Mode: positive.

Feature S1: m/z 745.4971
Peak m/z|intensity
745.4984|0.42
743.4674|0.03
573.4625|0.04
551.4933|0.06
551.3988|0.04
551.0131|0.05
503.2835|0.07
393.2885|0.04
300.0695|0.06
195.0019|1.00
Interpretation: Tentative composition C38H75NaO10P+. Retention time: 7.7 min.
Fragment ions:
- 195.0019 C3H9NaO6P+
- 745.4984 C38H75NaO10P+ (precursor)

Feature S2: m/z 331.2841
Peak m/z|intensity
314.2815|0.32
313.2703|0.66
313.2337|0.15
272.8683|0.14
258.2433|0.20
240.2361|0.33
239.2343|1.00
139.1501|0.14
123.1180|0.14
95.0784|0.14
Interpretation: C19H39O4+; most likely C19H38O4 as [M+H]+. No structure assigned. Estimated probability 0.97. Retention time: 7.2 min.
Fragment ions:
- 123.1180 C9H15+
- 239.2343 C16H31O+ (loss of C3H8O3)
- 313.2703 C19H37O3+ (loss of H2O)

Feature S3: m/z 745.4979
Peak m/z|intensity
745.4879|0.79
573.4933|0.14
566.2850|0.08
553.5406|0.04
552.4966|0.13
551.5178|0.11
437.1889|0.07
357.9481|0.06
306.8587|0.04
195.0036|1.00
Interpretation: Tentative composition C38H75NaO10P+. Retention time: 7.7 min.
Fragment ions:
- 573.4933 C34H70O4P+
- 745.4879 C38H75NaO10P+ (precursor)

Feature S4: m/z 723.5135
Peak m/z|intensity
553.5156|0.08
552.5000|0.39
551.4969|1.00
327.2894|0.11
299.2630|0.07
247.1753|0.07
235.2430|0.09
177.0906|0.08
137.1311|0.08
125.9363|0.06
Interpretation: C38H76O10P+; most likely C38H75O10P as [M+H]+. No structure assigned. Likely class: Glycerophospholipids. Estimated probability 0.90. Retention time: 7.9 min.
Fragment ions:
- 137.1311 C10H17+
- 177.0906 C11H13O2+
- 235.2430 C17H31+
- 327.2894 C20H39O3+
- 553.5156 C35H69O4+

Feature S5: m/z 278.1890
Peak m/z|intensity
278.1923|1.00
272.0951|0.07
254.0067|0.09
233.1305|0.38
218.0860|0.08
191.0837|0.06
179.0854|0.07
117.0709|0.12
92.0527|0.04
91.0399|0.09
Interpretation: Composition C20H24N+; not identified further. Estimated probability 1.00. Retention time: 4.2 min.
Fragment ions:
- 117.0709 C9H9+
- 179.0854 C14H11+ (loss of C6H13N)
- 191.0837 C15H11+ (loss of C5H13N)
- 233.1305 C18H17+ (loss of C2H7N)
- 278.1923 C20H24N+ (precursor)

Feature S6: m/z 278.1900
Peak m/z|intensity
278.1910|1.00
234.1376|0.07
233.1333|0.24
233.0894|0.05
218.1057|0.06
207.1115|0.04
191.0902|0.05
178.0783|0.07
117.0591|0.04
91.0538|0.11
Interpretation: Composition C20H24N+; not identified further. Estimated probability 0.99. Retention time: 4.2 min.
Fragment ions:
- 91.0538 C7H7+
- 233.1333 C18H17+ (loss of C2H7N)
- 278.1910 C20H24N+ (precursor)

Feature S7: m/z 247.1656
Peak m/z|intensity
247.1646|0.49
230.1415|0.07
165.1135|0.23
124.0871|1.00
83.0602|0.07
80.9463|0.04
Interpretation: Composition C12H19N6+; not identified further. Estimated probability 0.98. Retention time: 9.8 min.
Fragment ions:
- 83.0602 C4H7N2+
- 124.0871 C6H10N3+
- 165.1135 C8H13N4+ (loss of C4H6N2)
- 230.1415 C12H16N5+ (loss of NH3)
- 247.1646 C12H19N6+ (precursor)

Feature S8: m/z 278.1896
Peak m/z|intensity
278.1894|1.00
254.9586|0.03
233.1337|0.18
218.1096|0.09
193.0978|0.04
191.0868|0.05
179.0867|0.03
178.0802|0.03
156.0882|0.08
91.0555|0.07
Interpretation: Composition C20H24N+; not identified further. Estimated probability 0.99. Retention time: 4.1 min.
Fragment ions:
- 91.0555 C7H7+
- 179.0867 C14H11+ (loss of C6H13N)
- 191.0868 C15H11+ (loss of C5H13N)
- 233.1337 C18H17+ (loss of C2H7N)
- 278.1894 C20H24N+ (precursor)

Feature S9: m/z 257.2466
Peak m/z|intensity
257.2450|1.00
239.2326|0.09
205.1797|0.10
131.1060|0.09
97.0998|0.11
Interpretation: Composition C16H33O2+; not identified further. Estimated probability 0.94. Retention time: 5.7 min.
Fragment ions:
- 97.0998 C7H13+
- 131.1060 C7H15O2+
- 257.2450 C16H33O2+ (precursor)
Possible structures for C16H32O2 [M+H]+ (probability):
- nonyl heptanoate, CCCCCCCCCOC(=O)CCCCCC (0.28)
- 7-methyloctyl heptanoate, CCCCCCC(=O)OCCCCCCC(C)C (0.16)
- 9-hydroxyhexadecan-8-one, CCCCCCCC(=O)C(O)CCCCCCC (0.09)
- something else (0.47)

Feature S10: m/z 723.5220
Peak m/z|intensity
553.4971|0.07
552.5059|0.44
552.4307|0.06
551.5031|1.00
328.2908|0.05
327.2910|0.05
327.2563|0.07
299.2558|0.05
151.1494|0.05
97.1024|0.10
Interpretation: Tentative composition C38H76O10P+. Retention time: 7.7 min.
Fragment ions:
- 97.1024 C7H13+
- 299.2558 C18H35O3+
- 327.2910 C20H39O3+
- 551.5031 C35H67O4+

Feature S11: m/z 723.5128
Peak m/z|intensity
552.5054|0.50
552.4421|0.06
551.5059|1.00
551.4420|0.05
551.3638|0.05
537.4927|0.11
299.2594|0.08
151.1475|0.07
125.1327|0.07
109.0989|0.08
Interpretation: C38H76O10P+; most likely C38H75O10P as [M+H]+. No structure assigned. Likely class: Glycerophospholipids. Estimated probability 0.92. Retention time: 7.8 min.
Fragment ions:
- 125.1327 C9H17+
- 151.1475 C11H19+
- 299.2594 C18H35O3+
- 551.3638 C28H56O8P+
- 551.4420 C30H64O6P+
- 551.5059 C35H67O4+

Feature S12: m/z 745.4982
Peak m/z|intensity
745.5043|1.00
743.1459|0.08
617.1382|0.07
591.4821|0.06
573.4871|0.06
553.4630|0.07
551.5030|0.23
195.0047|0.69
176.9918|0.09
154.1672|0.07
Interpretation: C38H75NaO10P+; most likely C38H75O10P as [M+Na]+. No structure assigned. Likely class: Glycerophospholipids. Estimated probability 0.92. Retention time: 7.7 min.
Fragment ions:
- 176.9918 C3H7NaO5P+
- 745.5043 C38H75NaO10P+ (precursor)

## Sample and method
Organism: Staphylococcus aureus
Acquired on: maXis
Extract: ethyl acetate/methanol 50/50, SPE Oasis HLB
Clinical group: atopic dermatitis
Material: bacterial isolate extract
Dataset: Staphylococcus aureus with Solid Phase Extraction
